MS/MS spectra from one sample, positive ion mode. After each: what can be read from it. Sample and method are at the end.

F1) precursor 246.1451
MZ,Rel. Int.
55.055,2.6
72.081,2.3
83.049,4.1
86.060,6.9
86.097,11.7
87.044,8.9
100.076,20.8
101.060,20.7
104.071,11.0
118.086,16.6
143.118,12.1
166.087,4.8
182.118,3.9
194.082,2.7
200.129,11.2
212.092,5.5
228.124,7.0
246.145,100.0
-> Ion C10H20N3O4+, likely [M+H]+ of C10H19N3O4; structure open. Class: Carboxylic acids and derivatives. Estimated probability 0.95. RT = 0.6 min.
Assigned peaks: m/z 55.055 C4H7+; m/z 72.081 C4H10N+; m/z 83.049 C5H7O+; m/z 86.060 C4H8NO+; m/z 86.097 C5H12N+; m/z 87.044 C4H7O2+; m/z 100.076 C5H10NO+; m/z 101.060 C5H9O2+; m/z 104.071 C4H10NO2+; m/z 118.086 C5H12NO2+; m/z 143.118 C7H15N2O+; m/z 166.087 C9H12NO2+ (loss of CH8N2O2); m/z 246.145 C10H20N3O4+ precursor
Chance of each structure for C10H19N3O4 [M+H]+: Asparaginyl-Isoleucine, CCC(C)C(NC(=O)C(N)CC(N)=O)C(=O)O: 6%; Asn-Leu, CC(C)CC(NC(=O)C(N)CC(N)=O)C(=O)O: 5%; something else: 89%

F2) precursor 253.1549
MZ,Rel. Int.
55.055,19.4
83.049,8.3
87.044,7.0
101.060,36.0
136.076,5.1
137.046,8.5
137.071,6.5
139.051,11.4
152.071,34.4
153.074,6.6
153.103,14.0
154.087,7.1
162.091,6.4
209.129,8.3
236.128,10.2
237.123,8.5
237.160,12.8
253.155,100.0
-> Tentative composition C13H21N2O3+. Estimated probability 0.81. RT = 0.6 min.
Assigned peaks: m/z 55.055 C4H7+; m/z 83.049 C5H7O+; m/z 87.044 C4H7O2+; m/z 101.060 C5H9O2+; m/z 136.076 C8H10NO+; m/z 137.071 C7H9N2O+; m/z 139.051 C6H7N2O2+; m/z 152.071 C8H10NO2+; m/z 153.103 C8H13N2O+; m/z 154.087 C8H12NO2+ (loss of C5H9NO); m/z 162.091 C10H12NO+ (loss of C3H9NO2); m/z 209.129 C11H17N2O2+ (loss of C2H4O); m/z 236.128 C13H18NO3+ (loss of NH3); m/z 237.123 C12H17N2O3+ (loss of CH4); m/z 253.155 C13H21N2O3+ precursor

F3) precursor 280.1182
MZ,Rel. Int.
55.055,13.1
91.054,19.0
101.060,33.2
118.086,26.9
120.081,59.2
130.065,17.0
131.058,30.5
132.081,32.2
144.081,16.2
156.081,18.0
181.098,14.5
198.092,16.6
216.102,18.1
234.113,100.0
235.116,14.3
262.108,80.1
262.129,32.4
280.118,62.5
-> Composition C14H18NO5+; not identified further. Class: Carboxylic acids and derivatives. Estimated probability 0.99. RT = 0.6 min.
Assigned peaks: m/z 55.055 C4H7+; m/z 91.054 C7H7+; m/z 101.060 C5H9O2+; m/z 118.086 C5H12NO2+; m/z 120.081 C8H10N+; m/z 130.065 C9H8N+; m/z 132.081 C9H10N+; m/z 144.081 C10H10N+; m/z 156.081 C11H10N+; m/z 198.092 C13H12NO+ (loss of CH6O4); m/z 216.102 C13H14NO2+ (loss of CH2O2 + H2O); m/z 234.113 C13H16NO3+ (loss of CH2O2); m/z 262.108 C14H16NO4+ (loss of H2O); m/z 280.118 C14H18NO5+ precursor

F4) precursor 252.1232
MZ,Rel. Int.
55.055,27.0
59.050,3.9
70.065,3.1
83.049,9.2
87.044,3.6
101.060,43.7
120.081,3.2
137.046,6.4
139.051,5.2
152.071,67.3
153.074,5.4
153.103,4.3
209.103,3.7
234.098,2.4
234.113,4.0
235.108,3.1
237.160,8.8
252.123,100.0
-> Composition C13H18NO4+; not identified further. Estimated probability 1.00. RT = 0.6 min.
Assigned peaks: m/z 55.055 C4H7+; m/z 59.050 C3H7O+; m/z 70.065 C4H8N+; m/z 83.049 C5H7O+; m/z 87.044 C4H7O2+; m/z 101.060 C5H9O2+; m/z 120.081 C8H10N+; m/z 152.071 C8H10NO2+; m/z 234.113 C13H16NO3+ (loss of H2O); m/z 252.123 C13H18NO4+ precursor

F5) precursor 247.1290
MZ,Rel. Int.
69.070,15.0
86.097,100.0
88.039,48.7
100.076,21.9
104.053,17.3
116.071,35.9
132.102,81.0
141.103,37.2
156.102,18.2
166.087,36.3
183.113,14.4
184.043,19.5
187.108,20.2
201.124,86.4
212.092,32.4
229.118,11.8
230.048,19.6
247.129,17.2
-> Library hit: aspartylleucine; C10H18N2O5; [M+H]+; CC(C)CC(NC(=O)C(N)CC(=O)O)C(=O)O. Isomers are not excluded. RT = 0.6 min.
Assigned peaks: m/z 69.070 C5H9+; m/z 86.097 C5H12N+; m/z 88.039 C3H6NO2+; m/z 116.071 C5H10NO2+; m/z 132.102 C6H14NO2+; m/z 141.103 C7H13N2O+; m/z 156.102 C8H14NO2+ (loss of C2H5NO3); m/z 166.087 C9H12NO2+ (loss of CH7NO3); m/z 183.113 C9H15N2O2+ (loss of CH2O2 + H2O); m/z 187.108 C8H15N2O3+ (loss of C2H4O2); m/z 201.124 C9H17N2O3+ (loss of CH2O2); m/z 212.092 C10H14NO4+ (loss of H2O + NH3); m/z 229.118 C10H17N2O4+ (loss of H2O); m/z 247.129 C10H19N2O5+ precursor

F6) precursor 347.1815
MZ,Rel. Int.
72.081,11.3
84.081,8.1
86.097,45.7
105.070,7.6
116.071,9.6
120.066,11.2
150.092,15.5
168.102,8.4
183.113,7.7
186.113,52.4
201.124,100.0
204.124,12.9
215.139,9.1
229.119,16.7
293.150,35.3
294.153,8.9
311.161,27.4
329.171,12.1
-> Ion C15H27N2O7+, likely [M+H]+ of C15H26N2O7; structure open. Estimated probability 0.71. RT = 0.6 min.
Assigned peaks: m/z 72.081 C4H10N+; m/z 84.081 C5H10N+; m/z 86.097 C5H12N+; m/z 105.070 C8H9+; m/z 116.071 C5H10NO2+; m/z 120.066 C4H10NO3+; m/z 150.092 C9H12NO+; m/z 168.102 C9H14NO2+; m/z 183.113 C9H15N2O2+; m/z 186.113 C9H16NO3+; m/z 201.124 C9H17N2O3+; m/z 204.124 C9H18NO4+; m/z 215.139 C10H19N2O3+; m/z 229.119 C10H17N2O4+; m/z 293.150 C15H21N2O4+ (loss of 3 H2O); m/z 311.161 C15H23N2O5+ (loss of 2 H2O); m/z 329.171 C15H25N2O6+ (loss of H2O)

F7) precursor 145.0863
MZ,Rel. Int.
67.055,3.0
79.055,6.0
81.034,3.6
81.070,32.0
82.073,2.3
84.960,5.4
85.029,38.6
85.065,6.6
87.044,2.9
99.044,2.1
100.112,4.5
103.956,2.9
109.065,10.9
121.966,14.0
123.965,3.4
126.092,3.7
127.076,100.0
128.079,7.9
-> Ion C7H13O3+, likely [M+H]+ of C7H12O3; structure open. Estimated probability 0.94. RT = 0.7 min.
Assigned peaks: m/z 79.055 C6H7+ (loss of CH6O3); m/z 81.070 C6H9+ (loss of CH2O2 + H2O); m/z 85.029 C4H5O2+ (loss of C3H8O); m/z 85.065 C5H9O+ (loss of C2H4O2); m/z 109.065 C7H9O+ (loss of 2 H2O); m/z 127.076 C7H11O2+ (loss of H2O)
Chance of each structure for C7H12O3 [M+H]+: 3-(oxolan-2-yl)propanoic acid, O=C(O)CCC1CCCO1: 6%; 5-(2-hydroxypropyl)oxolan-2-one, CC(O)CC1CCC(=O)O1: 4%; something else: 90%

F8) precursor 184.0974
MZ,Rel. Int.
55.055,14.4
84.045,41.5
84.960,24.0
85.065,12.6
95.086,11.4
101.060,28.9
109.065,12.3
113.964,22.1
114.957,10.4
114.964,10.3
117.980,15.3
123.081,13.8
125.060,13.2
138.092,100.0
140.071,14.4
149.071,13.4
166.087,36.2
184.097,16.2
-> Composition C9H14NO3+; not identified further. Estimated probability 1.00. RT = 0.7 min.
Assigned peaks: m/z 55.055 C4H7+; m/z 84.045 C4H6NO+; m/z 85.065 C5H9O+ (loss of C4H5NO2); m/z 95.086 C7H11+ (loss of C2H3NO3); m/z 101.060 C5H9O2+ (loss of C4H5NO); m/z 109.065 C7H9O+ (loss of C2H5NO2); m/z 123.081 C8H11O+ (loss of CH3NO2); m/z 125.060 C7H9O2+ (loss of C2H5NO); m/z 138.092 C8H12NO+ (loss of CH2O2); m/z 140.071 C7H10NO2+ (loss of C2H4O); m/z 166.087 C9H12NO2+ (loss of H2O); m/z 184.097 C9H14NO3+ precursor

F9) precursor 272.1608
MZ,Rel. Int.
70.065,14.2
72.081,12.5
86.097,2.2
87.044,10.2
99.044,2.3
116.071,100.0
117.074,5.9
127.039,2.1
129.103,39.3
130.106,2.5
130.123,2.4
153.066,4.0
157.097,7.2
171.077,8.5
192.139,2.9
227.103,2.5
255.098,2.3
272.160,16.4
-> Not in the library, but it fragments like Valylproline (CC(C)C(N)C(=O)N1CCCC1C(=O)O) offset by +57.0215 = +C2H3NO. Formula C12H21N3O4, [M+H]+. The scaffold is a hypothesis. RT = 0.7 min.
Assigned peaks: m/z 70.065 C4H8N+; m/z 72.081 C4H10N+; m/z 86.097 C5H12N+; m/z 116.071 C5H10NO2+; m/z 129.103 C6H13N2O+; m/z 227.103 C10H15N2O4+ (loss of C2H7N); m/z 272.160 C12H22N3O4+ precursor

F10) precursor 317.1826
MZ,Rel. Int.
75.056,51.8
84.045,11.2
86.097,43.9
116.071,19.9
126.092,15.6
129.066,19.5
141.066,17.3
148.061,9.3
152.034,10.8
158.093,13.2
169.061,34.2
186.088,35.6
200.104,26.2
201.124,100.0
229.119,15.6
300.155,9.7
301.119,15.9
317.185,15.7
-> Ion C13H25N4O5+, likely [M+H]+ of C13H24N4O5; structure open. Estimated probability 0.89. RT = 0.7 min.
Assigned peaks: m/z 75.056 C2H7N2O+; m/z 84.045 C4H6NO+; m/z 86.097 C5H12N+; m/z 116.071 C5H10NO2+; m/z 126.092 C7H12NO+; m/z 129.066 C5H9N2O2+; m/z 141.066 C6H9N2O2+; m/z 148.061 C5H10NO4+; m/z 152.034 C7H6NO3+; m/z 158.093 C6H12N3O2+; m/z 169.061 C7H9N2O3+; m/z 186.088 C7H12N3O3+; m/z 200.104 C8H14N3O3+; m/z 201.124 C9H17N2O3+; m/z 229.119 C10H17N2O4+ (loss of C3H8N2O); m/z 300.155 C13H22N3O5+ (loss of NH3); m/z 317.185 C13H25N4O5+ precursor

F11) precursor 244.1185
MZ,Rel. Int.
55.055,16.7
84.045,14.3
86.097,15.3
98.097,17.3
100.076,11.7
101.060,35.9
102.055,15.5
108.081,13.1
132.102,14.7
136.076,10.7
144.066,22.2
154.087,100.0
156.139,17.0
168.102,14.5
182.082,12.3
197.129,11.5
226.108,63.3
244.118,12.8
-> Composition C11H18NO5+; not identified further. Estimated probability 1.00. RT = 0.7 min.
Assigned peaks: m/z 55.055 C4H7+; m/z 84.045 C4H6NO+; m/z 86.097 C5H12N+; m/z 98.097 C6H12N+; m/z 100.076 C5H10NO+; m/z 101.060 C5H9O2+; m/z 102.055 C4H8NO2+; m/z 108.081 C7H10N+; m/z 132.102 C6H14NO2+; m/z 136.076 C8H10NO+; m/z 144.066 C6H10NO3+; m/z 154.087 C8H12NO2+ (loss of C3H6O3); m/z 156.139 C9H18NO+ (loss of C2O4); m/z 168.102 C9H14NO2+ (loss of C2H4O3); m/z 182.082 C9H12NO3+ (loss of C2H6O2); m/z 226.108 C11H16NO4+ (loss of H2O); m/z 244.118 C11H18NO5+ precursor

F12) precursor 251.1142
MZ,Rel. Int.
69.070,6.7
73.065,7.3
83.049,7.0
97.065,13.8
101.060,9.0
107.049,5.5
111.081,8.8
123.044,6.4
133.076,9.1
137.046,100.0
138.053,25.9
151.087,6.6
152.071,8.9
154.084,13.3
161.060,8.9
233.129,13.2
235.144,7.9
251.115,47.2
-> Ion C11H15N4O3+, likely [M+H]+ of C11H14N4O3; structure open. Estimated probability 0.95. RT = 0.8 min.
Assigned peaks: m/z 69.070 C5H9+; m/z 73.065 C4H9O+; m/z 83.049 C5H7O+; m/z 97.065 C6H9O+; m/z 101.060 C5H9O2+; m/z 107.049 C7H7O+; m/z 111.081 C7H11O+; m/z 123.044 C7H7O2+; m/z 133.076 C8H9N2+; m/z 137.046 C5H5N4O+; m/z 138.053 C5H6N4O+•; m/z 151.087 C8H11N2O+; m/z 152.071 C8H10NO2+ (loss of C3H5N3O); m/z 251.115 C11H15N4O3+ precursor

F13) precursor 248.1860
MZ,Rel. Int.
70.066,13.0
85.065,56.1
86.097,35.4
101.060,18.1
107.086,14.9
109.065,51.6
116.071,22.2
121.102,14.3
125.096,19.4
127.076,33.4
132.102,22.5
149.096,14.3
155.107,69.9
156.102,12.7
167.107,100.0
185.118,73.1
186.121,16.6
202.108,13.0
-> Composition C12H26NO4+; not identified further. Estimated probability 0.94. RT = 0.8 min.
Assigned peaks: m/z 85.065 C5H9O+; m/z 101.060 C5H9O2+; m/z 107.086 C8H11+; m/z 109.065 C7H9O+; m/z 121.102 C9H13+; m/z 125.096 C8H13O+; m/z 127.076 C7H11O2+; m/z 149.096 C10H13O+ (loss of C2H13NO3); m/z 155.107 C9H15O2+ (loss of C3H11NO2); m/z 167.107 C10H15O2+ (loss of C2H11NO2); m/z 185.118 C10H17O3+ (loss of C2H9NO)

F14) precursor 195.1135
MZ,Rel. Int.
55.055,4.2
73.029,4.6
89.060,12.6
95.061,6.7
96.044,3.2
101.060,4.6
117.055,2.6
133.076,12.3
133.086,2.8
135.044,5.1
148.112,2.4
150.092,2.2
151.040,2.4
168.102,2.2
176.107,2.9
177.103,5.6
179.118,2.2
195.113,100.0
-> Ion C10H15N2O2+, likely [M+H]+ of C10H14N2O2; structure open. Estimated probability 0.75. RT = 0.8 min.
Assigned peaks: m/z 55.055 C4H7+; m/z 73.029 C3H5O2+; m/z 95.061 C5H7N2+; m/z 96.044 C5H6NO+ (loss of C5H9NO); m/z 101.060 C5H9O2+ (loss of C5H6N2); m/z 133.076 C8H9N2+ (loss of C2H6O2); m/z 135.044 C8H7O2+ (loss of C2H8N2); m/z 150.092 C9H12NO+ (loss of CH3NO); m/z 168.102 C9H14NO2+ (loss of HCN); m/z 177.103 C10H13N2O+ (loss of H2O); m/z 195.113 C10H15N2O2+ precursor
Chance of each structure for C10H14N2O2 [M+H]+: 5-(pyridin-4-ylamino)pentanoic acid, O=C(O)CCCCNc1ccncc1: 19%; something else: 81%

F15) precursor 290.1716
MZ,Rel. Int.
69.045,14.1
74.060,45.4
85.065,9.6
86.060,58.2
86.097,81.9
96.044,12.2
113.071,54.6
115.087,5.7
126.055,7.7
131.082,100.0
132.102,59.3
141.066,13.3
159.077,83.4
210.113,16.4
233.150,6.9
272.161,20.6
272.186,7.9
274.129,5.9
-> Ion C12H24N3O5+, likely [M+H]+ of C12H23N3O5; structure open. Estimated probability 0.98. RT = 0.8 min.
Assigned peaks: m/z 69.045 C3H5N2+; m/z 74.060 C3H8NO+; m/z 85.065 C5H9O+; m/z 86.060 C4H8NO+; m/z 86.097 C5H12N+; m/z 96.044 C5H6NO+; m/z 113.071 C5H9N2O+; m/z 115.087 C5H11N2O+; m/z 126.055 C6H8NO2+; m/z 131.082 C5H11N2O2+; m/z 132.102 C6H14NO2+; m/z 141.066 C6H9N2O2+; m/z 159.077 C6H11N2O3+; m/z 210.113 C11H16NO3+ (loss of CH8N2O2); m/z 233.150 C10H21N2O4+ (loss of C2H3NO); m/z 272.161 C12H22N3O4+ (loss of H2O)
Chance of each structure for C12H23N3O5 [M+H]+: Gly-Thr-Leu, CC(C)CC(NC(=O)C(NC(=O)CN)C(C)O)C(=O)O: 12%; Ser-Ala-Leu, CC(C)CC(NC(=O)C(C)NC(=O)C(N)CO)C(=O)O: 3%; something else: 85%

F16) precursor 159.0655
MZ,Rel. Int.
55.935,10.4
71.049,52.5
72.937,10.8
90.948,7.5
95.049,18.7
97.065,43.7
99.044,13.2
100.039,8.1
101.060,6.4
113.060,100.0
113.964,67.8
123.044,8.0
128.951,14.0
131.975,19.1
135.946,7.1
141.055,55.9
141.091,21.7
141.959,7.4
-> Ion C7H11O4+, likely [M+H]+ of C7H10O4; structure open. Estimated probability 0.97. RT = 0.8 min.
Assigned peaks: m/z 71.049 C4H7O+ (loss of C3H4O3); m/z 95.049 C6H7O+ (loss of CH2O2 + H2O); m/z 97.065 C6H9O+ (loss of CH2O3); m/z 99.044 C5H7O2+ (loss of C2H4O2); m/z 101.060 C5H9O2+ (loss of C2H2O2); m/z 113.060 C6H9O2+ (loss of CH2O2); m/z 123.044 C7H7O2+ (loss of 2 H2O); m/z 141.055 C7H9O3+ (loss of H2O)

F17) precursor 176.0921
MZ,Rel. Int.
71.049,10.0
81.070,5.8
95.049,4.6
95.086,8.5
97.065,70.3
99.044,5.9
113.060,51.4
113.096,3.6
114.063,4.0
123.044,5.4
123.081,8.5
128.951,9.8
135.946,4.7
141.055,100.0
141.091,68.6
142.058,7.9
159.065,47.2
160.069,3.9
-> Composition C7H14NO4+; not identified further. May be an in-source fragment. Estimated probability 1.00. RT = 0.8 min.
Assigned peaks: m/z 71.049 C4H7O+; m/z 81.070 C6H9+ (loss of CH5NO4); m/z 95.049 C6H7O+ (loss of CH7NO3); m/z 97.065 C6H9O+ (loss of CH5NO3); m/z 99.044 C5H7O2+ (loss of C2H7NO2); m/z 113.060 C6H9O2+ (loss of CH5NO2); m/z 123.044 C7H7O2+ (loss of 2 H2O + NH3); m/z 141.055 C7H9O3+ (loss of H2O + NH3); m/z 159.065 C7H11O4+ (loss of NH3)

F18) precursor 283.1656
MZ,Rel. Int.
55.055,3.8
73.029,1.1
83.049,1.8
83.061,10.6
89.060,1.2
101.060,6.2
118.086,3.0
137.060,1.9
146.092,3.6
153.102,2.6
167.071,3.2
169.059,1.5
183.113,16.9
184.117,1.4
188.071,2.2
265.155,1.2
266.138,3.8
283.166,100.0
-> Ion C14H23N2O4+, likely [M+H]+ of C14H22N2O4; structure open. Estimated probability 0.85. RT = 0.8 min.
Assigned peaks: m/z 55.055 C4H7+; m/z 73.029 C3H5O2+; m/z 83.049 C5H7O+; m/z 83.061 C4H7N2+; m/z 101.060 C5H9O2+; m/z 118.086 C5H12NO2+; m/z 137.060 C8H9O2+; m/z 153.102 C8H13N2O+; m/z 167.071 C9H11O3+; m/z 183.113 C9H15N2O2+; m/z 188.071 C11H10NO2+ (loss of C3H13NO2); m/z 265.155 C14H21N2O3+ (loss of H2O); m/z 266.138 C14H20NO4+ (loss of NH3); m/z 283.166 C14H23N2O4+ precursor

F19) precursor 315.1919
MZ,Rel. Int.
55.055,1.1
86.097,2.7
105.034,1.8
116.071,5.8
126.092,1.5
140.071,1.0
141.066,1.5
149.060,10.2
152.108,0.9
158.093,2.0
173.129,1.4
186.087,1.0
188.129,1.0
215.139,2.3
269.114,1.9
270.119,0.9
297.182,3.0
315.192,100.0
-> Tentative composition C15H27N2O5+. Estimated probability 0.63. RT = 0.8 min.
Assigned peaks: m/z 55.055 C4H7+; m/z 86.097 C5H12N+; m/z 105.034 C7H5O+; m/z 116.071 C5H10NO2+; m/z 126.092 C7H12NO+; m/z 140.071 C7H10NO2+; m/z 141.066 C6H9N2O2+; m/z 149.060 C9H9O2+; m/z 152.108 C9H14NO+; m/z 173.129 C8H17N2O2+; m/z 188.129 C9H18NO3+; m/z 215.139 C10H19N2O3+; m/z 297.182 C15H25N2O4+ (loss of H2O); m/z 315.192 C15H27N2O5+ precursor

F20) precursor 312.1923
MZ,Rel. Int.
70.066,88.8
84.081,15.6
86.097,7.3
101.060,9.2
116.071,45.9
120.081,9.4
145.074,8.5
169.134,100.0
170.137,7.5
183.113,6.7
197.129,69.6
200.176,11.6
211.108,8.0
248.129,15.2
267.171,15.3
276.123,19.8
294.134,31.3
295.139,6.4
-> Ion C15H26N3O4+, likely [M+H]+ of C15H25N3O4; structure open. Estimated probability 0.98. RT = 0.9 min.
Assigned peaks: m/z 70.066 C4H8N+; m/z 84.081 C5H10N+; m/z 86.097 C5H12N+; m/z 101.060 C5H9O2+; m/z 116.071 C5H10NO2+; m/z 120.081 C8H10N+; m/z 169.134 C9H17N2O+; m/z 183.113 C9H15N2O2+; m/z 197.129 C10H17N2O2+; m/z 200.176 C10H22N3O+; m/z 211.108 C10H15N2O3+; m/z 248.129 C14H18NO3+ (loss of CH8N2O); m/z 267.171 C14H23N2O3+ (loss of CH3NO)
Chance of each structure for C15H25N3O4 [M+H]+: Pro-Val-Pro, CC(C)C(NC(=O)C1CCCN1)C(=O)N1CCCC1C(=O)O: 15%; Val-pro-pro, CC(C)C(N)C(=O)N1CCCC1C(=O)N1CCCC1C(=O)O: 12%; something else: 73%

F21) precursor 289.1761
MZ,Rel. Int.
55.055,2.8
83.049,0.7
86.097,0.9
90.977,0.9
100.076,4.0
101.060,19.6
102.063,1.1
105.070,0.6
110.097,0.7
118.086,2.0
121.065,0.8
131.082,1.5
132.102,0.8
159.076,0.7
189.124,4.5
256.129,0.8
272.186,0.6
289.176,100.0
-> Composition C13H25N2O5+; not identified further. Estimated probability 1.00. RT = 0.9 min.
Assigned peaks: m/z 55.055 C4H7+; m/z 86.097 C5H12N+; m/z 100.076 C5H10NO+; m/z 101.060 C5H9O2+; m/z 118.086 C5H12NO2+; m/z 131.082 C5H11N2O2+; m/z 132.102 C6H14NO2+; m/z 189.124 C8H17N2O3+; m/z 289.176 C13H25N2O5+ precursor

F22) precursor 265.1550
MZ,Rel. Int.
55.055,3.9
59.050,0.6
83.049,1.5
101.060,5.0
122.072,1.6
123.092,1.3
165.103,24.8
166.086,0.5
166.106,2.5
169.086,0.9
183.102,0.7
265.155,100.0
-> Composition C14H21N2O3+; not identified further. Estimated probability 0.99. RT = 0.9 min.
Assigned peaks: m/z 55.055 C4H7+; m/z 83.049 C5H7O+; m/z 101.060 C5H9O2+; m/z 123.092 C7H11N2+; m/z 165.103 C9H13N2O+; m/z 265.155 C14H21N2O3+ precursor

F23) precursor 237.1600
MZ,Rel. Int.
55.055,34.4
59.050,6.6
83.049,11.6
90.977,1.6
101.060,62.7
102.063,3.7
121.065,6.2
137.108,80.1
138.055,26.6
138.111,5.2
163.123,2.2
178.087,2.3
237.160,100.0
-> Composition C13H21N2O2+; not identified further. Estimated probability 0.99. RT = 0.9 min.
Assigned peaks: m/z 55.055 C4H7+; m/z 59.050 C3H7O+; m/z 83.049 C5H7O+; m/z 101.060 C5H9O2+; m/z 121.065 C8H9O+; m/z 137.108 C8H13N2+; m/z 138.055 C7H8NO2+ (loss of C6H13N); m/z 237.160 C13H21N2O2+ precursor

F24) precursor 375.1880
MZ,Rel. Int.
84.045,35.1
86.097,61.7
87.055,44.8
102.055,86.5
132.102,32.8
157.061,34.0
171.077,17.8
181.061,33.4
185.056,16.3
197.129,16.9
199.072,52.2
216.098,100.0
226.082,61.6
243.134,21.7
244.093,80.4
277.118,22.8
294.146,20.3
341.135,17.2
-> Ion C15H27N4O7+, likely [M+H]+ of C15H26N4O7; structure open. Estimated probability 0.98. RT = 1.0 min.
Assigned peaks: m/z 84.045 C4H6NO+; m/z 86.097 C5H12N+; m/z 87.055 C3H7N2O+; m/z 102.055 C4H8NO2+; m/z 132.102 C6H14NO2+; m/z 157.061 C6H9N2O3+; m/z 171.077 C7H11N2O3+; m/z 181.061 C8H9N2O3+; m/z 185.056 C7H9N2O4+; m/z 197.129 C10H17N2O2+; m/z 199.072 C8H11N2O4+; m/z 216.098 C8H14N3O4+; m/z 226.082 C9H12N3O4+; m/z 243.134 C11H19N2O4+; m/z 244.093 C9H14N3O5+; m/z 277.118 C14H17N2O4+ (loss of CH10N2O3); m/z 294.146 C14H20N3O4+ (loss of CH7NO3)
Chance of each structure for C15H26N4O7 [M+H]+: Asn-Glu-Ile, CCC(C)C(NC(=O)C(CCC(=O)O)NC(=O)C(N)CC(N)=O)C(=O)O: 7%; Asn-Glu-Leu, CC(C)CC(NC(=O)C(CCC(=O)O)NC(=O)C(N)CC(N)=O)C(=O)O: 6%; something else: 87%

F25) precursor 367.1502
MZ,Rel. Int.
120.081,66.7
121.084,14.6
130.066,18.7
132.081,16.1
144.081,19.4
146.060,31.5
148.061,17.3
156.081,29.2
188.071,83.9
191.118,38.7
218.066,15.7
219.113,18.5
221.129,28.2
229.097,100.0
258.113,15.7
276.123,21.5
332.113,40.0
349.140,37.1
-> Ion C17H23N2O7+, likely [M+H]+ of C17H22N2O7; structure open. Estimated probability 0.95. RT = 1.0 min.
Assigned peaks: m/z 120.081 C8H10N+; m/z 130.066 C9H8N+; m/z 132.081 C9H10N+; m/z 144.081 C10H10N+; m/z 146.060 C9H8NO+; m/z 148.061 C5H10NO4+; m/z 156.081 C11H10N+; m/z 188.071 C11H10NO2+; m/z 191.118 C11H15N2O+; m/z 218.066 C8H12NO6+; m/z 219.113 C12H15N2O2+; m/z 221.129 C12H17N2O2+; m/z 229.097 C13H13N2O2+; m/z 258.113 C15H16NO3+; m/z 276.123 C15H18NO4+ (loss of C2H5NO3); m/z 332.113 C17H18NO6+ (loss of H2O + NH3); m/z 349.140 C17H21N2O6+ (loss of H2O)
Chance of each structure for C17H22N2O7 [M+H]+: 1-beta-D-Glucopyranosyl-L-tryptophan, NC(Cc1cn(C2OC(CO)C(O)C(O)C2O)c2ccccc12)C(=O)O: 9%; Tryptophan 2-C-mannoside, NC(Cc1c(C2OC(CO)C(O)C(O)C2O)[nH]c2ccccc12)C(=O)O: 6%; something else: 85%

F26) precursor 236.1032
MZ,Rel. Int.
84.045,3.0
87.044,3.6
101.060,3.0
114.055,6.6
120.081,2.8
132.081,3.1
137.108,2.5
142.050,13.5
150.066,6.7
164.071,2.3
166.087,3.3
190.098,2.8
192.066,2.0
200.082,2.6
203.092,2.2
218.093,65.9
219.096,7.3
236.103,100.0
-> Ion C11H14N3O3+, likely [M+H]+ of C11H13N3O3; structure open. Estimated probability 0.73. RT = 1.1 min.
Assigned peaks: m/z 84.045 C4H6NO+; m/z 87.044 C4H7O2+; m/z 101.060 C5H9O2+; m/z 114.055 C5H8NO2+; m/z 120.081 C8H10N+; m/z 132.081 C9H10N+; m/z 142.050 C6H8NO3+ (loss of C5H6N2); m/z 150.066 C7H8N3O+ (loss of C4H6O2); m/z 166.087 C9H12NO2+ (loss of C2H2N2O); m/z 190.098 C10H12N3O+ (loss of CH2O2); m/z 218.093 C11H12N3O2+ (loss of H2O); m/z 236.103 C11H14N3O3+ precursor
Chance of each structure for C11H13N3O3 [M+H]+: 4-[(2-oxo-1,3-dihydrobenzimidazol-5-yl)amino]butanoic acid, O=C(O)CCCNc1ccc2[nH]c(=O)[nH]c2c1: 17%; something else: 83%

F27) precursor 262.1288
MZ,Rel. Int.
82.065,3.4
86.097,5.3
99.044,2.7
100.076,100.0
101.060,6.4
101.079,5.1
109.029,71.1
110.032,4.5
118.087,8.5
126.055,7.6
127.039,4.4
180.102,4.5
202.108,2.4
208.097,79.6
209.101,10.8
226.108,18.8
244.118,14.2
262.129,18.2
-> Ion C11H20NO6+, likely [M+H]+ of C11H19NO6; structure open. Estimated probability 0.95. RT = 1.1 min.
Assigned peaks: m/z 86.097 C5H12N+; m/z 100.076 C5H10NO+; m/z 101.060 C5H9O2+; m/z 109.029 C6H5O2+; m/z 118.087 C5H12NO2+; m/z 126.055 C6H8NO2+; m/z 127.039 C6H7O3+; m/z 180.102 C10H14NO2+ (loss of CH6O4); m/z 208.097 C11H14NO3+ (loss of 3 H2O); m/z 226.108 C11H16NO4+ (loss of 2 H2O); m/z 244.118 C11H18NO5+ (loss of H2O); m/z 262.129 C11H20NO6+ precursor
Chance of each structure for C11H19NO6 [M+H]+: CC(O)(CC(=O)O)CC(=O)NCCCCC(=O)O (in silico): 14%; something else: 86%

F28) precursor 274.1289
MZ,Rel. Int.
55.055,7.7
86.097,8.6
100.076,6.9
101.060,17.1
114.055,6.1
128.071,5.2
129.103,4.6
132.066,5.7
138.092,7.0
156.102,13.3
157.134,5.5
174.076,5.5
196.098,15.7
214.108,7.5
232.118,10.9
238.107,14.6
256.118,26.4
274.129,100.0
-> Composition C12H20NO6+; not identified further. Estimated probability 0.99. RT = 1.2 min.
Assigned peaks: m/z 55.055 C4H7+; m/z 86.097 C5H12N+; m/z 100.076 C5H10NO+; m/z 101.060 C5H9O2+; m/z 114.055 C5H8NO2+; m/z 128.071 C6H10NO2+; m/z 132.066 C5H10NO3+; m/z 138.092 C8H12NO+; m/z 156.102 C8H14NO2+; m/z 174.076 C7H12NO4+; m/z 196.098 C10H14NO3+ (loss of C2H6O3); m/z 214.108 C10H16NO4+ (loss of C2H4O2); m/z 232.118 C10H18NO5+ (loss of C2H2O); m/z 238.107 C12H16NO4+ (loss of 2 H2O); m/z 256.118 C12H18NO5+ (loss of H2O); m/z 274.129 C12H20NO6+ precursor

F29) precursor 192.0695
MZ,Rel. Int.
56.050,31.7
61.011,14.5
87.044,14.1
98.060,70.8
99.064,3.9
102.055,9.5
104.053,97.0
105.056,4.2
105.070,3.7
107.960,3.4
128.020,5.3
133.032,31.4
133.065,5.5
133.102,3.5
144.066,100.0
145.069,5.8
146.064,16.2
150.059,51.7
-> [M+H]+, C7H13NO3S, CSCCC(NC(C)=O)C(=O)O, N-acetyl-dl-methionine [level 2] The spectrum does not separate it from CCCC(=O)NC(CS)C(=O)O. RT = 1.2 min.
Assigned peaks: m/z 56.050 C3H6N+; m/z 61.011 C2H5S+; m/z 98.060 C5H8NO+ (loss of C2H6O2S); m/z 102.055 C4H8NO2+ (loss of C3H6OS); m/z 104.053 C4H10NS+ (loss of C3H4O3); m/z 133.032 C5H9O2S+ (loss of C2H5NO); m/z 144.066 C6H10NO3+ (loss of CH4S); m/z 146.064 C6H12NOS+ (loss of CH2O2); m/z 150.059 C5H12NO2S+ (loss of C2H2O)

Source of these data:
Organism or sample type: Homo sapiens
MS platform: Q Exactive
Study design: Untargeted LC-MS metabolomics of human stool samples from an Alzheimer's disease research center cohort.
Material: stool
Data set: U19 Stanford ADRC Samples
Repository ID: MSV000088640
